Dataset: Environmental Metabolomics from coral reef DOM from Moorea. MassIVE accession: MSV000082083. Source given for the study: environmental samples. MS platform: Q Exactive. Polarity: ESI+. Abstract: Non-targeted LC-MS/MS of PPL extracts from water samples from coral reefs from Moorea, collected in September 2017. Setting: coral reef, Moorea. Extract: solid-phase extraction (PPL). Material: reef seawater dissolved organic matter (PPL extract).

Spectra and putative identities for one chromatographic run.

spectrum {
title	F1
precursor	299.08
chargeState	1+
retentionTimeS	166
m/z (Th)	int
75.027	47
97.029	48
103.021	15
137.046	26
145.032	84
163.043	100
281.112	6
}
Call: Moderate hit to 5'-Methylthioinosine, CSCC1OC(n2cnc3c(=O)nc[nH]c32)C(O)C1O; C11H14N4O4S as [M+H]+. The formula is firmer than the structure.
Peak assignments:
75.027: C3H7S+
97.029: C5H5O2+
103.021: C4H7OS+
137.046: C5H5N4O+
145.032: C6H9O2S+
163.043: C6H11O3S+

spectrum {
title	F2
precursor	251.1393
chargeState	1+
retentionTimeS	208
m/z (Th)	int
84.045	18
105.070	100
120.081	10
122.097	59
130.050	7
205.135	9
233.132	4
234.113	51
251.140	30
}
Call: Level 3: C13H18N2O3 | [M+H]+ | NC(=O)CCC(NCCc1ccccc1)C(=O)O or isomer.
Peak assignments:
84.045: C4H6NO+
105.070: C8H9+
122.097: C8H12N+
130.050: C5H8NO3+
205.135: C12H17N2O+ loss of CH2O2
234.113: C13H16NO3+ loss of NH3
251.140: C13H19N2O3+ (precursor)

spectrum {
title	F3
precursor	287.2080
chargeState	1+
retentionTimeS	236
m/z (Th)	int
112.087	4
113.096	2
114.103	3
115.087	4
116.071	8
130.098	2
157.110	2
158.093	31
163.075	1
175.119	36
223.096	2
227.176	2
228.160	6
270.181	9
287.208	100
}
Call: C13H26N4O3, [M+H]+, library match (level 2). SMILES CCCCCCC(=O)NC(CCCNC(=N)N)C(=O)O.
Peak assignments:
112.087: C5H10N3+
113.096: C7H13O+
114.103: C5H12N3+
115.087: C5H11N2O+
116.071: C5H10NO2+
130.098: C5H12N3O+
158.093: C6H12N3O2+
175.119: C6H15N4O2+
227.176: C12H23N2O2+ loss of CH4N2O
228.160: C12H22NO3+ loss of CH5N3
270.181: C13H24N3O3+ loss of NH3
287.208: C13H27N4O3+ (precursor)

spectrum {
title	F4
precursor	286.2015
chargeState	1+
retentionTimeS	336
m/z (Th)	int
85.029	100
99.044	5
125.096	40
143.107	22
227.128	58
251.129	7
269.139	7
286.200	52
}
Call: acylcarnitine; CAR 8:1; C15H27NO4; [M+H]+.
Peak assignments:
85.029: C4H5O2+
99.044: C5H7O2+
125.096: C8H13O+
143.107: C8H15O2+
227.128: C12H19O4+ loss of C3H9N
286.200: C15H28NO4+ (precursor)

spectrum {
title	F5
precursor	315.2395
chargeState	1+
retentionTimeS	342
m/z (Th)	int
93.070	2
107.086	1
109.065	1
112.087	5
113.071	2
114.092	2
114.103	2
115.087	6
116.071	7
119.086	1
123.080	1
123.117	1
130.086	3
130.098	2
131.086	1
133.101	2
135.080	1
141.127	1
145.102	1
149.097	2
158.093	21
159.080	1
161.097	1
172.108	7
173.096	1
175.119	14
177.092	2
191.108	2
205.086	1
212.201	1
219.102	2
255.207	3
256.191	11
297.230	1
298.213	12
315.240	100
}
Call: C15H30N4O3, [M+H]+: OC(=O)C(CCCN=C(N)N)NC(=O)CCCCCCCC or an isomer (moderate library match).
Peak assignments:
112.087: C5H10N3+
113.071: C5H9N2O+
114.103: C5H12N3+
115.087: C5H11N2O+
116.071: C5H10NO2+
123.117: C9H15+
130.098: C5H12N3O+
133.101: C10H13+
141.127: C9H17O+
158.093: C6H12N3O2+
175.119: C6H15N4O2+
212.201: C13H26NO+
255.207: C14H27N2O2+ loss of CH4N2O
256.191: C14H26NO3+ loss of CH5N3
297.230: C15H29N4O2+ loss of H2O
298.213: C15H28N3O3+ loss of NH3
315.240: C15H31N4O3+ (precursor)

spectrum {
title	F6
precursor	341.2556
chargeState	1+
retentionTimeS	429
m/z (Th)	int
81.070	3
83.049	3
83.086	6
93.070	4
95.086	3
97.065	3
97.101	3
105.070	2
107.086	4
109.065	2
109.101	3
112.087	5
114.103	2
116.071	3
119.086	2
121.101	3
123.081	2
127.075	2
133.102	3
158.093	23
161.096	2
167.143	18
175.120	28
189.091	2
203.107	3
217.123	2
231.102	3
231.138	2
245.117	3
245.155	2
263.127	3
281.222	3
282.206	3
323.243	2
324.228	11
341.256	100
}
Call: Level 3: C17H32N4O3 | [M+H]+ | FA 11:1 amide of arginine or isomer. Double-bond position and branching are not determined.
Peak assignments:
81.070: C6H9+
83.049: C5H7O+
83.086: C6H11+
93.070: C7H9+
95.086: C7H11+
97.101: C7H13+
107.086: C8H11+
109.065: C7H9O+
109.101: C8H13+
112.087: C5H10N3+
114.103: C5H12N3+
116.071: C5H10NO2+
119.086: C9H11+
133.102: C10H13+
158.093: C6H12N3O2+
167.143: C11H19O+
175.120: C6H15N4O2+
281.222: C16H29N2O2+ loss of CH4N2O
324.228: C17H30N3O3+ loss of NH3
341.256: C17H33N4O3+ (precursor)

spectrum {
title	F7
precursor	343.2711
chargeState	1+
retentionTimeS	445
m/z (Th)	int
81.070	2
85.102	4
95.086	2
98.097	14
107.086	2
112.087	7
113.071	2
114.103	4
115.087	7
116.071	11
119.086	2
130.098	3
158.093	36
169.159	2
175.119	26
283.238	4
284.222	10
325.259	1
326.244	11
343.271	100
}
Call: [M+H]+ of C17H34N4O3. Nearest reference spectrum Arg-C11:0, CCCCCCCCCCC(=O)NC(CCCN=C(N)N)C(=O)O; the fit is partial, so an isomer is as likely. Chain, branch and double-bond positions are not determined.
Peak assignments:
81.070: C6H9+
85.102: C6H13+
95.086: C7H11+
112.087: C5H10N3+
113.071: C5H9N2O+
114.103: C5H12N3+
115.087: C5H11N2O+
116.071: C5H10NO2+
130.098: C5H12N3O+
158.093: C6H12N3O2+
169.159: C11H21O+
175.119: C6H15N4O2+
283.238: C16H31N2O2+ loss of CH4N2O
284.222: C16H30NO3+ loss of CH5N3
326.244: C17H32N3O3+ loss of NH3
343.271: C17H35N4O3+ (precursor)

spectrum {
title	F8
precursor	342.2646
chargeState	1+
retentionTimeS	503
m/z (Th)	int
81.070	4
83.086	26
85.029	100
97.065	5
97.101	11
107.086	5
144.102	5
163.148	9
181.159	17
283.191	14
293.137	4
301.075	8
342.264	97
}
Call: Lipid: CAR 12:1 (C19H35NO4, [M+H]+). Double-bond position and branching are not determined.
Peak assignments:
81.070: C6H9+
83.086: C6H11+
85.029: C4H5O2+
97.065: C6H9O+
97.101: C7H13+
107.086: C8H11+
144.102: C7H14NO2+
163.148: C12H19+
181.159: C12H21O+
283.191: C16H27O4+ loss of C3H9N
342.264: C19H36NO4+ (precursor)

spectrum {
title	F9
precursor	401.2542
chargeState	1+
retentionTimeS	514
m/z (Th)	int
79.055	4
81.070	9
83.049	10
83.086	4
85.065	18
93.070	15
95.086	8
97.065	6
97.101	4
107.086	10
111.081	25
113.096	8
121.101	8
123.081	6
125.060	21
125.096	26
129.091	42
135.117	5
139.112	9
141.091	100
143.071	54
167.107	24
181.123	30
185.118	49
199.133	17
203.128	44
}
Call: Best formula C21H36O7 as [M+H]+; not identified further.
Peak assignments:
79.055: C6H7+
81.070: C6H9+
83.049: C5H7O+
83.086: C6H11+
85.065: C5H9O+
93.070: C7H9+
95.086: C7H11+
97.065: C6H9O+
97.101: C7H13+
107.086: C8H11+
111.081: C7H11O+
113.096: C7H13O+
121.101: C9H13+
123.081: C8H11O+
125.060: C7H9O2+
125.096: C8H13O+
129.091: C7H13O2+
135.117: C10H15+
139.112: C9H15O+
141.091: C8H13O2+
143.071: C7H11O3+
167.107: C10H15O2+
181.123: C11H17O2+
185.118: C10H17O3+
199.133: C11H19O3+
203.128: C10H19O4+

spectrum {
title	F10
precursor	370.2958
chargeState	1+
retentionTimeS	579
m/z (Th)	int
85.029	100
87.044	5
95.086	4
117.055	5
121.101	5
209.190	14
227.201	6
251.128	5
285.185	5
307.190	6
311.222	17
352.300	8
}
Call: [M+H]+ of CAR 14:1, C21H39NO4 (rule-based lipid annotation). Double-bond position and branching are not determined.
Peak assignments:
85.029: C4H5O2+
87.044: C4H7O2+
95.086: C7H11+
117.055: C5H9O3+
121.101: C9H13+
209.190: C14H25O+
227.201: C14H27O2+
311.222: C18H31O4+ loss of C3H9N
